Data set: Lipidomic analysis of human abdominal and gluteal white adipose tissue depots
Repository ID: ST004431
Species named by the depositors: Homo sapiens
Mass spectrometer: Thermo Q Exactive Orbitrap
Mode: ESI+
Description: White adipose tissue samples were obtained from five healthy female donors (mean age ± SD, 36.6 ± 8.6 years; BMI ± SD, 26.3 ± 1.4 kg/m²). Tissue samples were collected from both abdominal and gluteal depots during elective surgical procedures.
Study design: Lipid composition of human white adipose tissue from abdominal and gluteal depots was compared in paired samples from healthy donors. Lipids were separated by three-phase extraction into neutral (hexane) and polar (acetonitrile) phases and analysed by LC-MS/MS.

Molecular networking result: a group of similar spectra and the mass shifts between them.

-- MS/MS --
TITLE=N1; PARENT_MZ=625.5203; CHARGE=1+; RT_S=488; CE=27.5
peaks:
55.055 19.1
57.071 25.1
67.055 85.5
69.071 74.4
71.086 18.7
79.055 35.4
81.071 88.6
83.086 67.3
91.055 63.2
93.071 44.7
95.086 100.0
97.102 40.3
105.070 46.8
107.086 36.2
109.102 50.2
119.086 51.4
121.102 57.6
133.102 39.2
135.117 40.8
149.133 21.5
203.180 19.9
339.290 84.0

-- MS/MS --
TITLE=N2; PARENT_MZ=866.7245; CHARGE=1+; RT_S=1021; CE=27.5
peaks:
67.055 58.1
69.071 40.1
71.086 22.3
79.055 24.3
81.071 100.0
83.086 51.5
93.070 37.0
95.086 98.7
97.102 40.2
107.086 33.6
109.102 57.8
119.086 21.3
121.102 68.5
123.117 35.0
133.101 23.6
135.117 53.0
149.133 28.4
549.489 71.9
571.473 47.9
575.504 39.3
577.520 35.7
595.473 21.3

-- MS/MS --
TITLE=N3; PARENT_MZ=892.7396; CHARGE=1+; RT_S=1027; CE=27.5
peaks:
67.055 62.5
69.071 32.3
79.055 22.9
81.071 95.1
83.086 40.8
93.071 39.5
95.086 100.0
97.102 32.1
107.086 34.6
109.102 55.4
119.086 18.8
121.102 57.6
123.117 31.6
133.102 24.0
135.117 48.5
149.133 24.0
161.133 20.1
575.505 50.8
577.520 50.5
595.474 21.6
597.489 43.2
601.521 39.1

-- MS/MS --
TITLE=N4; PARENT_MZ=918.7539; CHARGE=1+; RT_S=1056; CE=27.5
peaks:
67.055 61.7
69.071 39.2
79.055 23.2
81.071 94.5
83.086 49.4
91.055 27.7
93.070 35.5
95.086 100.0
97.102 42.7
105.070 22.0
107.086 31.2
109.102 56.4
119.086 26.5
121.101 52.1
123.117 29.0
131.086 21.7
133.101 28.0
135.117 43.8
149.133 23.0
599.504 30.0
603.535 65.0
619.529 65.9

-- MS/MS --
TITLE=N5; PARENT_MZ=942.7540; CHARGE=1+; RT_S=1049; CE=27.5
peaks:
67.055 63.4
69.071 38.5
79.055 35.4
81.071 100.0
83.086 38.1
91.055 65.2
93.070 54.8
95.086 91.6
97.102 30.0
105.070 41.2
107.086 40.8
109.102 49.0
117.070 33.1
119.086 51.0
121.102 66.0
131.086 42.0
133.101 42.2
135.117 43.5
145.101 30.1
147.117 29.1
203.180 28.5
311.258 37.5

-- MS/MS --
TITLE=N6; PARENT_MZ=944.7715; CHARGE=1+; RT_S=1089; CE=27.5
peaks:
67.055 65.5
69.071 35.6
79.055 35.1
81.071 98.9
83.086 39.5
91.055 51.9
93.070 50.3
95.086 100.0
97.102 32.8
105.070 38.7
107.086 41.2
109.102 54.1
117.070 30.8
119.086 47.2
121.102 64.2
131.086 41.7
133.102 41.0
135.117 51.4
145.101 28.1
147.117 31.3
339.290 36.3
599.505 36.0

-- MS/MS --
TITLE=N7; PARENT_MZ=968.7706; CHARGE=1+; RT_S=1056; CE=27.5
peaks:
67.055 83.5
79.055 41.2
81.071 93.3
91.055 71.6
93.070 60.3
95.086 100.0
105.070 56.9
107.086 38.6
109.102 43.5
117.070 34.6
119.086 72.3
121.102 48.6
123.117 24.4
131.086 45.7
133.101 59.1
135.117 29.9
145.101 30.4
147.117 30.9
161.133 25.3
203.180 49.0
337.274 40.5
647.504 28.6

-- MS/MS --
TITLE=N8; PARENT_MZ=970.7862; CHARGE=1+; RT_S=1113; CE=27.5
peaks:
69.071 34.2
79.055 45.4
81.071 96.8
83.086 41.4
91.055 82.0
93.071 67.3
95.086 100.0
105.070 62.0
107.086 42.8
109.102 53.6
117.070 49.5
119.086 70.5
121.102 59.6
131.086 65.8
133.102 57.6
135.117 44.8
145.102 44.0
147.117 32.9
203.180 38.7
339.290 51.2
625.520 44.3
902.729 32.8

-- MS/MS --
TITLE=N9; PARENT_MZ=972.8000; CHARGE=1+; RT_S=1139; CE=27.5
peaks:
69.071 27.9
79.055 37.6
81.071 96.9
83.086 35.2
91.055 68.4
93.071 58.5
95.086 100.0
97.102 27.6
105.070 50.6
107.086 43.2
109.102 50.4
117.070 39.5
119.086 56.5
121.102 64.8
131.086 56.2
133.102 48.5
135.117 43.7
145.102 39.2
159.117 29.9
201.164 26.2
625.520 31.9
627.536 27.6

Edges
N9 vs N8: delta m/z 2.014, +H2
N9 vs N6: delta m/z 28.028, +C2H4
N8 vs N7: delta m/z 2.016, +H2
N8 vs N5: delta m/z 28.032, +C2H4
N6 vs N4: delta m/z 26.018, +C2H2
N6 vs N1: delta m/z 319.251, +C20H33NO2
N4 vs N3: delta m/z 26.014, +C2H2
N3 vs N2: delta m/z 26.015, +C2H2

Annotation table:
N9: Assigned ions: 131.086 C10H11+, 119.086 C9H11+, 95.086 C7H11+, 93.071 C7H9+, 91.055 C7H7+, 81.071 C6H9+. [M+NH4]+ of TG 60:10, C63H102O6 (rule-based lipid annotation). Only the total of carbons and double bonds is known.
N8: Fragments: 119.086 C9H11+, 95.086 C7H11+, 91.055 C7H7+, 81.071 C6H9+. The ion is C63H104NO6+. Likely class: Glycerolipids.
N6: C61H102NO6+; most likely C61H98O6 as [M+NH4]+. No structure assigned. Likely class: Glycerolipids.
N7: Fragments: 95.086 C7H11+, 81.071 C6H9+, 67.055 C5H7+. triacylglycerol; TG 60:12; C63H98O6; [M+NH4]+.
N5: C61H100NO6+; most likely C61H96O6 as [M+NH4]+. No structure assigned. Likely class: Glycerolipids.
N4: Tentative composition C59H100NO6+.
N1: Fragments: 339.290 C21H39O3+, 95.086 C7H11+, 81.071 C6H9+, 67.055 C5H7+. The ion is C41H69O4+. Likely class: Glycerolipids.
N3: triacylglycerol; TG 54:8; C57H94O6; [M+NH4]+.
N2: Main product ions: 95.086 C7H11+, 81.071 C6H9+. triacylglycerol; TG 52:7; C55H92O6; [M+NH4]+.
